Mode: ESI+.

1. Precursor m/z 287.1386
269.1277 100 [C16H17N2O2+ (loss of H2O)]
209.1057 40 [C14H13N2+ (loss of C2H6O3)]
208.0983 39 [C14H12N2+•]
182.0831 25 [C12H10N2+•]
251.1176 25
233.1075 20
206.0831 16 [C14H10N2+•]
207.0912 15 [C14H11N2+ (loss of C2H8O3)]
270.1307 13
195.0919 10
193.0759 10 [C13H9N2+ (loss of C3H10O3)]
219.0909 8 [C15H11N2+ (loss of CH8O3)]
183.0894 7
223.1218 6 [C15H15N2+ (loss of CH2O2 + H2O)]
221.1049 6
147.0446 6
210.1085 5
181.0760 5 [C12H9N2+ (loss of C4H10O3)]
220.0975 4
287.1411 4
197.0693 4
252.1196 4
Call: Ion C16H19N2O3+, likely [M+H]+ of C16H18N2O3; structure open. Confidence 1.00. Retention 3.1 min.
Candidates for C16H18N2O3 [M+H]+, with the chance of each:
  5-(9H-pyrido[3,4-b]indol-1-yl)pentane-1,2,5-triol, OCC(O)CCC(O)c1nccc2c1[nH]c1ccccc12 (in silico), p=0.07
  CC(C(O)CO)C(O)c1nccc2c1[nH]c1ccccc12 (in silico), p=0.05
  OCC(O)C(O)CCc1nccc2c1[nH]c1ccccc12 (in silico), p=0.03
  not listed, p=0.85

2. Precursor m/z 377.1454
243.0871 100 [C12H11N4O2+ (loss of C5H10O4)]
377.1451 33 [C17H21N4O6+ precursor]
172.0862 14 [C10H10N3+]
216.0754 12
244.0889 11
359.1344 5 [C17H19N4O5+ (loss of H2O)]
200.0830 5
198.0659 3 [C11H8N3O+ (loss of C6H13NO5)]
Call: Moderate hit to Riboflavin, Cc1cc2nc3c(=O)[nH]c(=O)nc-3n(CC(O)C(O)C(O)CO)c2cc1C; C17H20N4O6 as [M+H]+. The formula is firmer than the structure. Retention 3.3 min.

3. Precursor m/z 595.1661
325.0704 100
457.1117 90 [C23H21O10+ (loss of C4H10O5)]
379.0819 90
439.1016 66
337.0718 65
355.0807 61 [C19H15O7+]
409.0917 59
421.0923 44
427.1008 41 [C22H19O9+ (loss of C5H12O6)]
391.0809 39
403.0799 34
541.1324 30 [C27H25O12+ (loss of 3 H2O)]
295.0600 29
523.1235 28
458.1098 26
307.0587 26 [C18H11O5+]
440.1053 25
481.1141 24
559.1443 23
475.1161 21
326.0729 21
349.0696 20
Call: Level 2: Vicenin 2 | C27H30O15 | [M+H]+ | C1(O)C(CO)OC(c2c(O)c(C3OC(CO)C(O)C(O)C3O)c(O)c3c(=O)cc(-c4ccc(O)cc4)oc23)C(O)C1O Could also be 5,7-dihydroxy-3-(4-hydroxyphenyl)-6,8-bis[3,4,5-trihydroxy-6-(hydroxymethyl)oxan-2-yl]chromen-4-one (O=c1c(-c2ccc(O)cc2)coc2c(C3OC(CO)C(O)C(O)C3O)c(O)c(C3OC(CO)C(O)C(O)C3O)c(O)c12). Retention 3.4 min.

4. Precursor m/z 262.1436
140.1060 100 [C8H14NO+ (loss of C7H6O2)]
112.0745 52 [C6H10NO+ (loss of C9H10O2)]
262.1429 32 [C15H20NO3+ precursor]
96.0802 24 [C6H10N+ (loss of C9H10O3)]
105.0329 12 [C7H5O+ (loss of C8H15NO2)]
94.0655 7 [C6H8N+ (loss of C9H12O3)]
187.0874 6
141.1096 6
173.0687 6
146.0604 5
201.1021 5
132.0815 4
130.0624 4
122.0962 3
229.0987 3
144.0808 3
Call: Ion C15H20NO3+, likely [M+H]+ of C15H19NO3; structure open. Confidence 0.92. Retention 3.4 min.
Candidates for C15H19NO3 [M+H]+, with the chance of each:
  CN1C2CC(OC(=O)c3ccccc3)CC1C(O)C2, p=0.19
  CN1C2CC(O)CC1C(OC(=O)c1ccccc1)C2, p=0.10
  not listed, p=0.71

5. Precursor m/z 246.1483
117.0690 100 [C9H9+ (loss of C6H11NO2)]
115.0535 28 [C9H7+ (loss of C6H13NO2)]
108.0444 28 [C6H6NO+ (loss of C9H14O)]
121.0281 25 [C7H5O2+ (loss of C8H15N)]
118.0748 7
112.0400 7
109.0647 6 [C7H9O+ (loss of C8H11NO)]
131.0506 5
Call: Ion C15H20NO2+, likely [M+H]+ of C15H19NO2; structure open. Confidence 0.95. Retention 3.4 min.
Candidates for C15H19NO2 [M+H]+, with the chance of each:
  O=C(O)C1(NCC=Cc2ccccc2)CCCC1, p=0.21
  not listed, p=0.79

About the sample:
Source given for the study: food metagenome
Mass spectrometer: maXis
Run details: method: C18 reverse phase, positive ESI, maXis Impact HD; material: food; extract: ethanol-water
Data set: GFOP - Food - Plate1-26;28
Tags: Food, Global FoodOmics, GFOP, Beverage
MassIVE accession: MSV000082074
